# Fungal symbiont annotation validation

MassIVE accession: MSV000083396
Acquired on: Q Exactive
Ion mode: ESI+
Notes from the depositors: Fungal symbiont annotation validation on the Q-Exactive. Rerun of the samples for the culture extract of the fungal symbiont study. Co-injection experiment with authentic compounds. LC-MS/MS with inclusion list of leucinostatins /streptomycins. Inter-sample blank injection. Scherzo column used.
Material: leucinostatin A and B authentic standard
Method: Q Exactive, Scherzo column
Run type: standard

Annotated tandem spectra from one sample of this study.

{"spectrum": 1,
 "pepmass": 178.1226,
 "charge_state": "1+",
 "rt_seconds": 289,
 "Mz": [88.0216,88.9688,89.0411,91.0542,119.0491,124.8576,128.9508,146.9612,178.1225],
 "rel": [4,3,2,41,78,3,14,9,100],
 "label": ["","","","C7H7+ (C4H9NO lost)","C8H7O+ (C3H9N lost)","","","","C11H16NO+ precursor"]}
Ion formula C11H16NO+; adduct and structure open.

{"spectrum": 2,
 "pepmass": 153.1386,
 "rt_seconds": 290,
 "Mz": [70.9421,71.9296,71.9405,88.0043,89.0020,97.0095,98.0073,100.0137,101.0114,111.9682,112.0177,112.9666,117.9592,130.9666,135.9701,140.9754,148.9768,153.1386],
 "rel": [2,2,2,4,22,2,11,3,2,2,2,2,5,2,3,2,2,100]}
Not annotated.

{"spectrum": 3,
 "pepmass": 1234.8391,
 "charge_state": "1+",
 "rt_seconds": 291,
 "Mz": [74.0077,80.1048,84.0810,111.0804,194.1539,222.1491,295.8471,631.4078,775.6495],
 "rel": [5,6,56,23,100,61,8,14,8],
 "label": ["","","C5H10N+","C7H11O+","C12H20NO+","C13H20NO2+","","",""]}
Ion C62H112N11O14+, likely [M+H]+ of C62H111N11O14; structure open.
Possible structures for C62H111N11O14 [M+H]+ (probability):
  0.30 CCC(=O)CC(O)CC(C)CC(NC(=O)C1CC(C)CN1C(=O)C=CC(C)CC)C(=O)NC(C(=O)NC(C)(C)C(=O)NC(CC(C)C)C(=O)NC(CC(C)C)C(=O)NC(C)(C)C(=O)NC(C)(C)C(=O)NCCC(=O)NC(C)CCCON)C(O)C(C)C
  0.14 Leucinostatin K, CCC(=O)CC(O)CC(C)CC(NC(=O)C1CC(C)CN1C(=O)C=CC(C)CC)C(=O)NC(C(=O)NC(C)(C)C(=O)NC(CC(C)C)C(=O)NC(CC(C)C)C(=O)NC(C)(C)C(=O)NC(C)(C)C(=O)NCCC(=O)NC(C)C[N+](C)(C)[O-])C(O)C(C)C
  0.03 CCC(=O)CC(O)CC(C)CC(NC(=O)C1CC(C)CN1C(=O)C=CC(C)CC)C(=O)NC(C(=O)NC(C)(C)C(=O)NC(CC(C)C)C(=O)NC(CC(C)C)C(=O)NC(C)(C)C(=O)NC(C)(C)C(=O)NCCC(=O)N(O)C(C)CN(C)C)C(O)C(C)C
  0.53 something else

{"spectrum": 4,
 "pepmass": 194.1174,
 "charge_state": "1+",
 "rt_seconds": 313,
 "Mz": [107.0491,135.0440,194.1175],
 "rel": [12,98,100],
 "label": ["C7H7O+ (C4H9NO lost)","C8H7O2+ (C3H9N lost)","C11H16NO2+ precursor"]}
Ion formula C11H16NO2+; adduct and structure open.

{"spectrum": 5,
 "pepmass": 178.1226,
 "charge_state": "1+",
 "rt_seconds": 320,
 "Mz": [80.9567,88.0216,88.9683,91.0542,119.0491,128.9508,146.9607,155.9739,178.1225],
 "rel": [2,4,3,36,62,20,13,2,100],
 "label": ["","","","C7H7+ (C4H9NO lost)","C8H7O+ (C3H9N lost)","","","","C11H16NO+ precursor"]}
Ion formula C11H16NO+; adduct and structure open.

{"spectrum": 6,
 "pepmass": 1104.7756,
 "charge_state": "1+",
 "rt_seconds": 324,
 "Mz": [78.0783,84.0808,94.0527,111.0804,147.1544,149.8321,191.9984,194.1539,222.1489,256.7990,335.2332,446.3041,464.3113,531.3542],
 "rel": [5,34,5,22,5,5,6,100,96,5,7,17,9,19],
 "label": ["","C5H10N+","","C7H11O+","","","CH6NO10+","C12H20NO+","C13H20NO2+","","C19H31N2O3+","","C25H42N3O5+",""]}
Ion formula C56H102N11O11+; adduct and structure open. Likely class: Peptidomimetics.

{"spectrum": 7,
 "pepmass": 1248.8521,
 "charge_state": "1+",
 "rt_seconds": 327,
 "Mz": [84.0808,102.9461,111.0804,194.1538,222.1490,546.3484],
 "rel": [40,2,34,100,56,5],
 "label": ["C5H10N+","","C7H11O+","C12H20NO+","C13H20NO2+",""]}
Ion formula C63H114N11O14+; adduct and structure open. Likely class: Peptidomimetics.

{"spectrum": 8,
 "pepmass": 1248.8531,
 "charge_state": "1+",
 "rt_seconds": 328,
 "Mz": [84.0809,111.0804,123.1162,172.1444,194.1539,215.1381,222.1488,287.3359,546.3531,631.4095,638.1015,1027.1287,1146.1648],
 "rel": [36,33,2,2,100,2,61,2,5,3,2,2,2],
 "label": ["C5H10N+","C7H11O+","","","C12H20NO+","","C13H20NO2+","","","","","",""]}
Ion formula C63H114N11O14+; adduct and structure open.

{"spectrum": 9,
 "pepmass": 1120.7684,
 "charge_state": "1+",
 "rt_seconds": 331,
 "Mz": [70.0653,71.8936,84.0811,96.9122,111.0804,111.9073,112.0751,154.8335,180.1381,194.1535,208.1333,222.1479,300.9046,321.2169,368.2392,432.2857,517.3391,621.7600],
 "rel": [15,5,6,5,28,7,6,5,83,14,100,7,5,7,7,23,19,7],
 "label": ["C4H8N+","","C5H10N+","","C7H11O+","","C6H10NO+","","C11H18NO+","C12H20NO+","C12H18NO2+","C13H20NO2+","","C18H29N2O3+","","","",""]}
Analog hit: Leucinostatin D N9-Oxide observed in leucino A/B standard dereplicator annotation | CCC(C)C=CC(=O)N1CC(C)CC1C(=O)NC(CC(C)C)C(=O)NC(C(=O)NC(C)(C)C(=O)NC(CC(C)C)C(=O)NC(CC(C)C)C(=O)NC(C)(C)C(=O)NC(C)(C)C(=O)NCCC(=O)NC(C)C[N+](C)(C)[O-])C(O)C(C)C | [M+H]+ | delta -14.0157 | -CH2. So [M+H]+ of C56H101N11O12. Most simply one CH2 fewer (demethylated form or lower homolog), position undetermined. The link is tentative.

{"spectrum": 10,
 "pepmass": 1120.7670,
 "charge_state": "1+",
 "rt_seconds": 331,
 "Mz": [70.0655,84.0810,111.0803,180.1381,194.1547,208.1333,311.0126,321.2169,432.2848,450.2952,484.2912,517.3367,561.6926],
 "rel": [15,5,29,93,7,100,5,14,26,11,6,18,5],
 "label": ["C4H8N+","C5H10N+","C7H11O+","C11H18NO+","C12H20NO+","C12H18NO2+","","C18H29N2O3+","C24H38N3O4+","C24H40N3O5+","","",""]}
Ion formula C56H102N11O12+; adduct and structure open. Likely class: Peptidomimetics.

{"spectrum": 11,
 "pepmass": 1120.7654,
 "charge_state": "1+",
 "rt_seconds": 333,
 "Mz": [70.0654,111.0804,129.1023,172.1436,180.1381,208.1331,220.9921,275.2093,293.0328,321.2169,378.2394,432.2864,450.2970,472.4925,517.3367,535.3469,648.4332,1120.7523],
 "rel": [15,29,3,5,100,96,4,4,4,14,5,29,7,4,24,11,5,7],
 "label": ["C4H8N+","C7H11O+","C6H13N2O+","C8H18N3O+","C11H18NO+","C12H18NO2+","","","","C18H29N2O3+","","","","","","","",""]}
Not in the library, but it fragments like Leucinostatin D N9-Oxide observed in leucino A/B standard dereplicator annotation (CCC(C)C=CC(=O)N1CC(C)CC1C(=O)NC(CC(C)C)C(=O)NC(C(=O)NC(C)(C)C(=O)NC(CC(C)C)C(=O)NC(CC(C)C)C(=O)NC(C)(C)C(=O)NC(C)(C)C(=O)NCCC(=O)NC(C)C[N+](C)(C)[O-])C(O)C(C)C) offset by -14.0157 = -CH2. That gives C56H101N11O12 ([M+H]+). Likely change: one CH2 fewer (demethylated form or lower homolog).

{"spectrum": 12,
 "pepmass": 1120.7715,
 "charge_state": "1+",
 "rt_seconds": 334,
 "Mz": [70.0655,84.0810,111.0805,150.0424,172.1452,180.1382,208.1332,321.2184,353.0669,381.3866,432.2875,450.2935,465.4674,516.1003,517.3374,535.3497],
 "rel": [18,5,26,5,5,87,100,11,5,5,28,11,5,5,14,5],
 "label": ["C4H8N+","C5H10N+","C7H11O+","","C8H18N3O+","C11H18NO+","C12H18NO2+","","","","","","","","",""]}
Level 3: related to the [M+H]+ ion of Leucinostatin D N9-Oxide observed in leucino A/B standard dereplicator annotation, CCC(C)C=CC(=O)N1CC(C)CC1C(=O)NC(CC(C)C)C(=O)NC(C(=O)NC(C)(C)C(=O)NC(CC(C)C)C(=O)NC(CC(C)C)C(=O)NC(C)(C)C(=O)NC(C)(C)C(=O)NCCC(=O)NC(C)C[N+](C)(C)[O-])C(O)C(C)C, with -CH2 (-14.0157 Da). That gives C56H101N11O12 ([M+H]+). Likely change: one CH2 fewer (demethylated form or lower homolog). The scaffold is a hypothesis.

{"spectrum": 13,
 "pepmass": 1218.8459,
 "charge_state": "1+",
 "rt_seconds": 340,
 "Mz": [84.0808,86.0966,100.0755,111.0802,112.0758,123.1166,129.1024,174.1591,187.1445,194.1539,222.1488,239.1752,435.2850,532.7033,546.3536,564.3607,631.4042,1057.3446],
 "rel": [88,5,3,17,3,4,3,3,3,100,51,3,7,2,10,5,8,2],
 "label": ["C5H10N+","C5H12N+","C5H10NO+","C7H11O+","C6H10NO+","C9H15+","C6H13N2O+","","C9H19N2O2+","C12H20NO+","C13H20NO2+","C13H23N2O2+","C24H39N2O5+","","","","",""]}
Putatively Leucinostatin A (C62H111N11O13, [M+H]+): CCC(=O)CC(O)CC(C)CC(NC(=O)C1CC(C)CN1C(=O)C=CC(C)CC)C(=O)NC(C(=O)NC(C)(C)C(=O)NC(CC(C)C)C(=O)NC(CC(C)C)C(=O)NC(C)(C)C(=O)NC(C)(C)C(=O)NCCC(=O)NC(C)CN(C)C)C(O)C(C)C Isomers are not excluded.

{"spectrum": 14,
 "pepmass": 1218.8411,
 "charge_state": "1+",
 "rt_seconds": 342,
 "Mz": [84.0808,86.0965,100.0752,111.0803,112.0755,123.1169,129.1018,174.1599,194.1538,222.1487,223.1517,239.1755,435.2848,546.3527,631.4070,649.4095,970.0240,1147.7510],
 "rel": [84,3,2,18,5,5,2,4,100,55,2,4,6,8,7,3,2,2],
 "label": ["C5H10N+","C5H12N+","C5H10NO+","C7H11O+","C6H10NO+","C9H15+","C6H13N2O+","C8H20N3O+","C12H20NO+","C13H20NO2+","","C13H23N2O2+","C24H39N2O5+","","","","",""]}
[M+H]+ of Leucinostatin A (C62H111N11O13); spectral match. CCC(=O)CC(O)CC(C)CC(NC(=O)C1CC(C)CN1C(=O)C=CC(C)CC)C(=O)NC(C(=O)NC(C)(C)C(=O)NC(CC(C)C)C(=O)NC(CC(C)C)C(=O)NC(C)(C)C(=O)NC(C)(C)C(=O)NCCC(=O)NC(C)CN(C)C)C(O)C(C)C A positional isomer or stereoisomer could give the same spectrum.

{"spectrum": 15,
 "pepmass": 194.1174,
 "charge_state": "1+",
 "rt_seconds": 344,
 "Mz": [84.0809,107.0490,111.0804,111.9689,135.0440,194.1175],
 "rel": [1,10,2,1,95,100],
 "label": ["","C7H7O+ (C4H9NO lost)","","","C8H7O2+ (C3H9N lost)","C11H16NO2+ precursor"]}
Ion formula C11H16NO2+; adduct and structure open.

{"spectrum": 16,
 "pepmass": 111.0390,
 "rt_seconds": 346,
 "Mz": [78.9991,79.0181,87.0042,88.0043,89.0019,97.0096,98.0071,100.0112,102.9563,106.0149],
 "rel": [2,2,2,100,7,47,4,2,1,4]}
No confident match or formula.

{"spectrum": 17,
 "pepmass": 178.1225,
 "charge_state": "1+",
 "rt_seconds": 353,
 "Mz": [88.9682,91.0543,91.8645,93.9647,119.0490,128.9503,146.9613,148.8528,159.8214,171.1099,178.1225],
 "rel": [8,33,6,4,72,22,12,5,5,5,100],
 "label": ["","C7H7+ (C4H9NO lost)","","","C8H7O+ (C3H9N lost)","","","","","","C11H16NO+ precursor"]}
Ion formula C11H16NO+; adduct and structure open.

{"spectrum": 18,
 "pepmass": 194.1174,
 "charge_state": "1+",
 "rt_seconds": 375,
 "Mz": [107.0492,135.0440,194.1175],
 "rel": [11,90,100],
 "label": ["C7H7O+ (C4H9NO lost)","C8H7O2+ (C3H9N lost)","C11H16NO2+ precursor"]}
Ion formula C11H16NO2+; adduct and structure open.

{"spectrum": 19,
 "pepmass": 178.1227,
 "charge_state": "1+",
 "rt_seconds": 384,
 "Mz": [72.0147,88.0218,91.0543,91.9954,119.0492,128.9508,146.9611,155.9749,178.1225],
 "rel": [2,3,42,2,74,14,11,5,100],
 "label": ["","","C7H7+ (C4H9NO lost)","","C8H7O+ (C3H9N lost)","","","","C11H16NO+ precursor"]}
Ion formula C11H16NO+; adduct and structure open.

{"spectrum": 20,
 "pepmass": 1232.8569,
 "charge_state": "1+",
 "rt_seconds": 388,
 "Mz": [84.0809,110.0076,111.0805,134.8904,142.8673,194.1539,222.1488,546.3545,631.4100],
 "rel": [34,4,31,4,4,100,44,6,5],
 "label": ["C5H10N+","CH4NO5+","C7H11O+","","","C12H20NO+","C13H20NO2+","",""]}
Ion formula C63H114N11O13+; adduct and structure open.

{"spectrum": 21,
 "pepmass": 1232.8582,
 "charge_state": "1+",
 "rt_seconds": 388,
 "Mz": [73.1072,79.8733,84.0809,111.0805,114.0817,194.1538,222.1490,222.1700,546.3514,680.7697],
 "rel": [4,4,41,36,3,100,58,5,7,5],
 "label": ["","","C5H10N+","C7H11O+","","C12H20NO+","C13H20NO2+","C10H24NO4+","",""]}
Ion C63H114N11O13+, likely [M+H]+ of C63H113N11O13; structure open. Likely class: Peptidomimetics.
Possible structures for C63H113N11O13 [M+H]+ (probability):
  0.16 CCC(=O)CC(O)CC(C)CC(NC(=O)C1CC(C)CN1C(=O)C=CC(C)CC)C(=O)NC(C(=O)NC(C)(C)C(=O)NC(CC(C)C)C(=O)NC(CC(C)C)C(=O)NC(C)(C)C(=O)NC(C)(C)C(=O)NCCC(=O)NC(C)CN(C)CC)C(O)C(C)C (in silico)
  0.84 something else

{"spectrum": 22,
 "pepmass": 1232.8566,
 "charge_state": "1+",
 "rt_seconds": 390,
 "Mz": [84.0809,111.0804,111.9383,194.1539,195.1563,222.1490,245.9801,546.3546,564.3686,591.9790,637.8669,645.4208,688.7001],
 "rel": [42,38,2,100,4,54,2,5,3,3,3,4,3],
 "label": ["C5H10N+","C7H11O+","","C12H20NO+","","C13H20NO2+","","","","","","",""]}
Ion C63H114N11O13+, likely [M+H]+ of C63H113N11O13; structure open. Likely class: Peptidomimetics.
Possible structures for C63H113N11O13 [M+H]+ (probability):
  0.16 CCC(=O)CC(O)CC(C)CC(NC(=O)C1CC(C)CN1C(=O)C=CC(C)CC)C(=O)NC(C(=O)NC(C)(C)C(=O)NC(CC(C)C)C(=O)NC(CC(C)C)C(=O)NC(C)(C)C(=O)NC(C)(C)C(=O)NCCC(=O)NC(C)CN(C)CC)C(O)C(C)C (in silico)
  0.84 something else

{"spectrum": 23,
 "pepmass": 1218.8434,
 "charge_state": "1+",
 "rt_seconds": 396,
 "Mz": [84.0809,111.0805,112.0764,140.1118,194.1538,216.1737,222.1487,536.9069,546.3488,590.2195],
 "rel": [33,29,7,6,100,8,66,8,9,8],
 "label": ["C5H10N+","C7H11O+","C6H10NO+","","C12H20NO+","","C13H20NO2+","","",""]}
Neutral formula C62H111N11O13 ([M+H]+); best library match Leucinostatin A, SMILES CCC(=O)CC(O)CC(C)CC(NC(=O)C1CC(C)CN1C(=O)C=CC(C)CC)C(=O)NC(C(=O)NC(C)(C)C(=O)NC(CC(C)C)C(=O)NC(CC(C)C)C(=O)NC(C)(C)C(=O)NC(C)(C)C(=O)NCCC(=O)NC(C)CN(C)C)C(O)C(C)C. A positional isomer or stereoisomer could give the same spectrum.

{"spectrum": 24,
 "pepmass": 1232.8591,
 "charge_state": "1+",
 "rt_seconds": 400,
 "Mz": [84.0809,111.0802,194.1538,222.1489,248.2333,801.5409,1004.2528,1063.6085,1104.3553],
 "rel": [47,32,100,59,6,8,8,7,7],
 "label": ["C5H10N+","C7H11O+","C12H20NO+","C13H20NO2+","C12H30N3O2+","C33H73N10O12+","","",""]}
Ion C63H114N11O13+, likely [M+H]+ of C63H113N11O13; structure open. Likely class: Peptidomimetics.
Possible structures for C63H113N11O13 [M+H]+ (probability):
  0.16 CCC(=O)CC(O)CC(C)CC(NC(=O)C1CC(C)CN1C(=O)C=CC(C)CC)C(=O)NC(C(=O)NC(C)(C)C(=O)NC(CC(C)C)C(=O)NC(CC(C)C)C(=O)NC(C)(C)C(=O)NC(C)(C)C(=O)NCCC(=O)NC(C)CN(C)CC)C(O)C(C)C (in silico)
  0.84 something else

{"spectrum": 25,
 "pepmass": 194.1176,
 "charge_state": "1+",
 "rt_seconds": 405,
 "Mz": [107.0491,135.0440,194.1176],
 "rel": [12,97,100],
 "label": ["C7H7O+ (C4H9NO lost)","C8H7O2+ (C3H9N lost)","C11H16NO2+ precursor"]}
Ion formula C11H16NO2+; adduct and structure open.

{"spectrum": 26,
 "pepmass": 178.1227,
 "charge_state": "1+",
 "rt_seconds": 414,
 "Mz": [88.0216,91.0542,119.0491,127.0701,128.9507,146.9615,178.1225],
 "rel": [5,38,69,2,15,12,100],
 "label": ["","C7H7+ (C4H9NO lost)","C8H7O+ (C3H9N lost)","","","","C11H16NO+ precursor"]}
Ion formula C11H16NO+; adduct and structure open.

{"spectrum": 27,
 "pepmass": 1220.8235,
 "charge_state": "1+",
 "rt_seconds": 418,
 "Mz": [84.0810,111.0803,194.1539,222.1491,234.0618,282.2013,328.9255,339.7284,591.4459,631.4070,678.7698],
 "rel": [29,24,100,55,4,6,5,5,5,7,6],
 "label": ["C5H10N+","C7H11O+","C12H20NO+","C13H20NO2+","C9H8N5O3+","","","","","",""]}
Ion C61H110N11O14+, likely [M+H]+ of C61H109N11O14; structure open. Likely class: Peptidomimetics.
Possible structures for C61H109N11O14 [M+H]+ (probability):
  0.14 CCC(=O)CC(O)CC(C)CC(NC(=O)C1CC(C)CN1C(=O)C=CC(C)CC)C(=O)NC(C(=O)NC(C)(C)C(=O)NC(CC(C)C)C(=O)NC(CC(C)C)C(=O)NC(C)(C)C(=O)NC(C)(C)C(=O)NCCC(=O)NC(C)CCON)C(O)C(C)C (in silico)
  0.86 something else

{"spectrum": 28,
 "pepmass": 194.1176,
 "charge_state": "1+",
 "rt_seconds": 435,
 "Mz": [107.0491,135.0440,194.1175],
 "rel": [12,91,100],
 "label": ["C7H7O+ (C4H9NO lost)","C8H7O2+ (C3H9N lost)","C11H16NO2+ precursor"]}
Ion formula C11H16NO2+; adduct and structure open.

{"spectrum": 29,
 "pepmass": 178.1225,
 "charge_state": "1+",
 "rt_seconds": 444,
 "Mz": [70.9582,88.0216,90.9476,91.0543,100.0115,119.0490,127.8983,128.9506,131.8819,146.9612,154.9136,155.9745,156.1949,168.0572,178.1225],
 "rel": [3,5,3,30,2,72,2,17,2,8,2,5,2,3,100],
 "label": ["","","","C7H7+ (C4H9NO lost)","","C8H7O+ (C3H9N lost)","","","","","","","","","C11H16NO+ precursor"]}
Ion formula C11H16NO+; adduct and structure open.
